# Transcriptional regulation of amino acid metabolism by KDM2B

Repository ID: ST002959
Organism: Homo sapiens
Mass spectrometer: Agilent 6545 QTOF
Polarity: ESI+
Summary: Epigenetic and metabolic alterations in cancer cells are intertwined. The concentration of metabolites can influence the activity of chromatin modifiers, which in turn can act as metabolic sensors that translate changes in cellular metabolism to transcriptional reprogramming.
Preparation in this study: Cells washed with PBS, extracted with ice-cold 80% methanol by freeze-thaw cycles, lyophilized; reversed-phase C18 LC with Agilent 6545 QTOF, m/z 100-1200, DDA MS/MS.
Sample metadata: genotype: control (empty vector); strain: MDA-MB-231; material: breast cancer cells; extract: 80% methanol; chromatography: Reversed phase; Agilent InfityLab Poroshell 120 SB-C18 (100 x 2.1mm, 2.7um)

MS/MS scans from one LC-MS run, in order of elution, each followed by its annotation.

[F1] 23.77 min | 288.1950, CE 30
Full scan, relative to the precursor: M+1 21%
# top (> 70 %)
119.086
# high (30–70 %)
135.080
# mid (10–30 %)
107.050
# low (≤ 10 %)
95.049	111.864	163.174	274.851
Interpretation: C18H26NO2+; most likely C18H22O2 as [M+NH4]+. No structure assigned.
Structure candidates for C18H22O2 [M+NH4]+, most likely first: Dicumyl peroxide, CC(C)(OOC(C)(C)c1ccccc1)c1ccccc1: 0.10; something else: 0.90
Peaks: m/z 95.049 C6H7O+; m/z 107.050 C7H7O+; m/z 119.086 C9H11+; m/z 135.080 C9H11O+

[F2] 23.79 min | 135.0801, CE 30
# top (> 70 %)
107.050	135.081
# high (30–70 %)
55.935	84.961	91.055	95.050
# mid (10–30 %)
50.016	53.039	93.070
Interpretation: Ion formula C9H11O+; adduct and structure open.
Peaks: m/z 53.039 C4H5+ (loss of C5H6O); m/z 91.055 C7H7+ (loss of C2H4O); m/z 93.070 C7H9+ (loss of C2H2O); m/z 95.050 C6H7O+ (loss of C3H4); m/z 107.050 C7H7O+ (loss of C2H4); m/z 135.081 C9H11O+ precursor

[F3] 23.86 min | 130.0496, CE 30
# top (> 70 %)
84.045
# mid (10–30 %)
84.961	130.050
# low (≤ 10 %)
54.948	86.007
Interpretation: Ion formula C5H8NO3+; adduct and structure open.
Structure candidates, most likely first: glutamic acid, NC(CCC(=O)O)C(=O)O as [M+H-H2O]+: 0.30; Pyroglutamic acid, O=C1CCC(C(=O)O)N1 as [M+H]+: 0.18; 4-hydroxy-2,3-dihydro-1H-pyrrole-2-carboxylic acid, O=C(O)C1CC(O)=CN1 as [M+H]+: 0.06; 1-formylazetidine-2-carboxylic acid, O=CN1CCC1C(=O)O as [M+H]+: 0.03; something else: 0.43
Peaks: m/z 84.045 C4H6NO+ (loss of CH2O2); m/z 130.050 C5H8NO3+ precursor

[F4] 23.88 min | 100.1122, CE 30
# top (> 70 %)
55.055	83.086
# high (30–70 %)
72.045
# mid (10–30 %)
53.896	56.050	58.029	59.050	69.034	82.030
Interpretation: C6H14N+; most likely C6H13N as [M+H]+. No structure assigned.
Structure candidates for C6H13N [M+H]+, most likely first: Cyclohexylamine, NC1CCCCC1: 0.43; something else: 0.57
Peaks: m/z 55.055 C4H7+ (loss of C2H7N); m/z 56.050 C3H6N+ (loss of C3H8); m/z 83.086 C6H11+ (loss of NH3)

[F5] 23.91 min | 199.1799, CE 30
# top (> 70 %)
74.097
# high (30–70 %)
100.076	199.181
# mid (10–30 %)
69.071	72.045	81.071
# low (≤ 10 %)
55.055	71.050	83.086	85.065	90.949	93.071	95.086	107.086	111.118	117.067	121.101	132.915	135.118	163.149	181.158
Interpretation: C11H23N2O+; most likely C11H22N2O as [M+H]+. No structure assigned. Class: Organic carbonic acids and derivatives.
Structure candidates for C11H22N2O [M+H]+, most likely first: 3-cyclohexyl-1,1-diethylurea, CCN(CC)C(=O)NC1CCCCC1: 0.27; something else: 0.73
Peaks: m/z 55.055 C4H7+; m/z 69.071 C5H9+; m/z 71.050 C4H7O+; m/z 72.045 C3H6NO+; m/z 74.097 C4H12N+; m/z 81.071 C6H9+; m/z 83.086 C6H11+; m/z 85.065 C5H9O+; m/z 93.071 C7H9+; m/z 95.086 C7H11+; m/z 100.076 C5H10NO+ (loss of C6H13N); m/z 107.086 C8H11+ (loss of C3H12N2O); m/z 111.118 C8H15+ (loss of C3H8N2O); m/z 121.101 C9H13+ (loss of C2H10N2O); m/z 135.118 C10H15+ (loss of CH8N2O); m/z 199.181 C11H23N2O+ precursor

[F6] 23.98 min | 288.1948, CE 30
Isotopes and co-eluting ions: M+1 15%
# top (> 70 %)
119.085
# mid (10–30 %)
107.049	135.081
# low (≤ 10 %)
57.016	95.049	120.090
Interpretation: C18H26NO2+; most likely C18H22O2 as [M+NH4]+. No structure assigned.
Structure candidates for C18H22O2 [M+NH4]+, most likely first: Dicumyl peroxide, CC(C)(OOC(C)(C)c1ccccc1)c1ccccc1: 0.10; something else: 0.90
Peaks: m/z 95.049 C6H7O+; m/z 107.049 C7H7O+; m/z 119.085 C9H11+; m/z 135.081 C9H11O+

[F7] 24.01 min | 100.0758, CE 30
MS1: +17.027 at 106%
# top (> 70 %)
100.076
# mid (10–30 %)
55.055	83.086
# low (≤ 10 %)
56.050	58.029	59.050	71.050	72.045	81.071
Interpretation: Ion formula C5H10NO+; adduct and structure open. May be an in-source fragment.
Peaks: m/z 55.055 C4H7+ (loss of CH3NO); m/z 56.050 C3H6N+ (loss of C2H4O); m/z 58.029 C2H4NO+ (loss of C3H6); m/z 59.050 C3H7O+ (loss of C2H3N); m/z 71.050 C4H7O+ (loss of CH3N); m/z 72.045 C3H6NO+ (loss of C2H4); m/z 100.076 C5H10NO+ precursor

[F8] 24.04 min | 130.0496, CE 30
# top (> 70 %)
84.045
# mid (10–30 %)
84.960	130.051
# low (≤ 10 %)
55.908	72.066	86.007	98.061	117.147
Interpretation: Ion formula C5H8NO3+; adduct and structure open.
Structure candidates, most likely first: glutamic acid, NC(CCC(=O)O)C(=O)O as [M+H-H2O]+: 0.30; Pyroglutamic acid, O=C1CCC(C(=O)O)N1 as [M+H]+: 0.18; 4-hydroxy-2,3-dihydro-1H-pyrrole-2-carboxylic acid, O=C(O)C1CC(O)=CN1 as [M+H]+: 0.06; 1-formylazetidine-2-carboxylic acid, O=CN1CCC1C(=O)O as [M+H]+: 0.03; something else: 0.43
Peaks: m/z 84.045 C4H6NO+ (loss of CH2O2); m/z 130.051 C5H8NO3+ precursor

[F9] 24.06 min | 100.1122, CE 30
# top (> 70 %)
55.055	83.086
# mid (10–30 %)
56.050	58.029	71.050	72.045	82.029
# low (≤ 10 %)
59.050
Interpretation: C6H14N+; most likely C6H13N as [M+H]+. No structure assigned.
Structure candidates for C6H13N [M+H]+, most likely first: Cyclohexylamine, NC1CCCCC1: 0.43; something else: 0.57
Peaks: m/z 55.055 C4H7+ (loss of C2H7N); m/z 56.050 C3H6N+ (loss of C3H8); m/z 83.086 C6H11+ (loss of NH3)

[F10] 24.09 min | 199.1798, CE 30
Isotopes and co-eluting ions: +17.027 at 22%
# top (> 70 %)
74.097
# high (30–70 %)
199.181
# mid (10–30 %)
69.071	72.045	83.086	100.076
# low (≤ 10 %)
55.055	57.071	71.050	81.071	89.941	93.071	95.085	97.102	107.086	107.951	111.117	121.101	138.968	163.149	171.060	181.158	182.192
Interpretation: C11H23N2O+; most likely C11H22N2O as [M+H]+. No structure assigned.
Structure candidates for C11H22N2O [M+H]+, most likely first: 3-cyclohexyl-1,1-diethylurea, CCN(CC)C(=O)NC1CCCCC1: 0.27; something else: 0.73
Peaks: m/z 55.055 C4H7+; m/z 57.071 C4H9+; m/z 69.071 C5H9+; m/z 71.050 C4H7O+; m/z 72.045 C3H6NO+; m/z 74.097 C4H12N+; m/z 81.071 C6H9+; m/z 83.086 C6H11+; m/z 93.071 C7H9+; m/z 95.085 C7H11+; m/z 97.102 C7H13+; m/z 100.076 C5H10NO+ (loss of C6H13N); m/z 107.086 C8H11+ (loss of C3H12N2O); m/z 111.117 C8H15+ (loss of C3H8N2O); m/z 121.101 C9H13+ (loss of C2H10N2O); m/z 199.181 C11H23N2O+ precursor

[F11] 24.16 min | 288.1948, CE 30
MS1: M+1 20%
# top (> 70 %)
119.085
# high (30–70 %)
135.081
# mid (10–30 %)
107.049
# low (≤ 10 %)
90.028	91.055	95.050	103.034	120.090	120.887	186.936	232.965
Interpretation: C18H26NO2+; most likely C18H22O2 as [M+NH4]+. No structure assigned.
Structure candidates for C18H22O2 [M+NH4]+, most likely first: Dicumyl peroxide, CC(C)(OOC(C)(C)c1ccccc1)c1ccccc1: 0.10; something else: 0.90
Peaks: m/z 91.055 C7H7+; m/z 95.050 C6H7O+; m/z 107.049 C7H7O+; m/z 119.085 C9H11+; m/z 135.081 C9H11O+

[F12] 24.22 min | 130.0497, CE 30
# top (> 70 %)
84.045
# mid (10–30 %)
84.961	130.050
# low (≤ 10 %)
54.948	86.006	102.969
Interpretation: Ion formula C5H8NO3+; adduct and structure open.
Structure candidates, most likely first: glutamic acid, NC(CCC(=O)O)C(=O)O as [M+H-H2O]+: 0.30; Pyroglutamic acid, O=C1CCC(C(=O)O)N1 as [M+H]+: 0.18; 4-hydroxy-2,3-dihydro-1H-pyrrole-2-carboxylic acid, O=C(O)C1CC(O)=CN1 as [M+H]+: 0.06; 1-formylazetidine-2-carboxylic acid, O=CN1CCC1C(=O)O as [M+H]+: 0.03; something else: 0.43
Peaks: m/z 84.045 C4H6NO+ (loss of CH2O2); m/z 130.050 C5H8NO3+ precursor

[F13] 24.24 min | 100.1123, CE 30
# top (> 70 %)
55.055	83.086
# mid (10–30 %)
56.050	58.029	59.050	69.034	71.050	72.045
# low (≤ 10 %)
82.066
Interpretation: C6H14N+; most likely C6H13N as [M+H]+. No structure assigned.
Structure candidates for C6H13N [M+H]+, most likely first: Cyclohexylamine, NC1CCCCC1: 0.43; something else: 0.57
Peaks: m/z 55.055 C4H7+ (loss of C2H7N); m/z 56.050 C3H6N+ (loss of C3H8); m/z 83.086 C6H11+ (loss of NH3)

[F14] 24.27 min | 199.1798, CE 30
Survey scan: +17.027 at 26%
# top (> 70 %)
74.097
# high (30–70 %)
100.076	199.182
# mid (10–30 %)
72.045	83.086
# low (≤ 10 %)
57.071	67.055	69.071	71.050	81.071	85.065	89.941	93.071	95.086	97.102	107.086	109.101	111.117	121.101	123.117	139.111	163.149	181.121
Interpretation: C11H23N2O+; most likely C11H22N2O as [M+H]+. No structure assigned. Class: Organic carbonic acids and derivatives.
Structure candidates for C11H22N2O [M+H]+, most likely first: 3-cyclohexyl-1,1-diethylurea, CCN(CC)C(=O)NC1CCCCC1: 0.27; something else: 0.73
Peaks: m/z 57.071 C4H9+; m/z 69.071 C5H9+; m/z 71.050 C4H7O+; m/z 72.045 C3H6NO+; m/z 74.097 C4H12N+; m/z 81.071 C6H9+; m/z 83.086 C6H11+; m/z 93.071 C7H9+; m/z 95.086 C7H11+; m/z 97.102 C7H13+; m/z 100.076 C5H10NO+ (loss of C6H13N); m/z 107.086 C8H11+ (loss of C3H12N2O); m/z 109.101 C8H13+ (loss of C3H10N2O); m/z 111.117 C8H15+ (loss of C3H8N2O); m/z 121.101 C9H13+ (loss of C2H10N2O); m/z 123.117 C9H15+ (loss of C2H8N2O); m/z 139.111 C9H15O+ (loss of C2H8N2); m/z 199.182 C11H23N2O+ precursor

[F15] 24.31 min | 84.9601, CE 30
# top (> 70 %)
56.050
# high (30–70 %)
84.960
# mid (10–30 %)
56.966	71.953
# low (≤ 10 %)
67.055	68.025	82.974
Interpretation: Not annotated.

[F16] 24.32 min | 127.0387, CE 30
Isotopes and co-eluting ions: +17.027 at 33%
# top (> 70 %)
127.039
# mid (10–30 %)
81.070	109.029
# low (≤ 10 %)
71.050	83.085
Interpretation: Ion formula C6H7O3+; adduct and structure open.
Peaks: m/z 71.050 C4H7O+ (loss of C2O2); m/z 109.029 C6H5O2+ (loss of H2O); m/z 127.039 C6H7O3+ precursor

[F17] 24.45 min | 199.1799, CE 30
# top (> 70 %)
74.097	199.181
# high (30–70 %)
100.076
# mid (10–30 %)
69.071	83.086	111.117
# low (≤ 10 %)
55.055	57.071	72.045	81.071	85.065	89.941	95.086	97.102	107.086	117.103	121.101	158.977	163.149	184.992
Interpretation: C11H23N2O+; most likely C11H22N2O as [M+H]+. No structure assigned. Class: Organic carbonic acids and derivatives.
Structure candidates for C11H22N2O [M+H]+, most likely first: 3-cyclohexyl-1,1-diethylurea, CCN(CC)C(=O)NC1CCCCC1: 0.27; something else: 0.73
Peaks: m/z 55.055 C4H7+; m/z 57.071 C4H9+; m/z 69.071 C5H9+; m/z 72.045 C3H6NO+; m/z 74.097 C4H12N+; m/z 81.071 C6H9+; m/z 83.086 C6H11+; m/z 85.065 C5H9O+; m/z 95.086 C7H11+; m/z 97.102 C7H13+; m/z 100.076 C5H10NO+ (loss of C6H13N); m/z 107.086 C8H11+ (loss of C3H12N2O); m/z 111.117 C8H15+ (loss of C3H8N2O); m/z 117.103 C5H13N2O+ (loss of C6H10); m/z 121.101 C9H13+ (loss of C2H10N2O); m/z 199.181 C11H23N2O+ precursor

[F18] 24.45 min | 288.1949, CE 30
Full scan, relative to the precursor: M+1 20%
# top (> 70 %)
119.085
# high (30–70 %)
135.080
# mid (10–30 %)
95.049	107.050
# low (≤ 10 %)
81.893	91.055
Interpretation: C18H26NO2+; most likely C18H22O2 as [M+NH4]+. No structure assigned. Class: Benzene and substituted derivatives.
Structure candidates for C18H22O2 [M+NH4]+, most likely first: Dicumyl peroxide, CC(C)(OOC(C)(C)c1ccccc1)c1ccccc1: 0.10; something else: 0.90
Peaks: m/z 91.055 C7H7+; m/z 95.049 C6H7O+; m/z 107.050 C7H7O+; m/z 119.085 C9H11+; m/z 135.080 C9H11O+
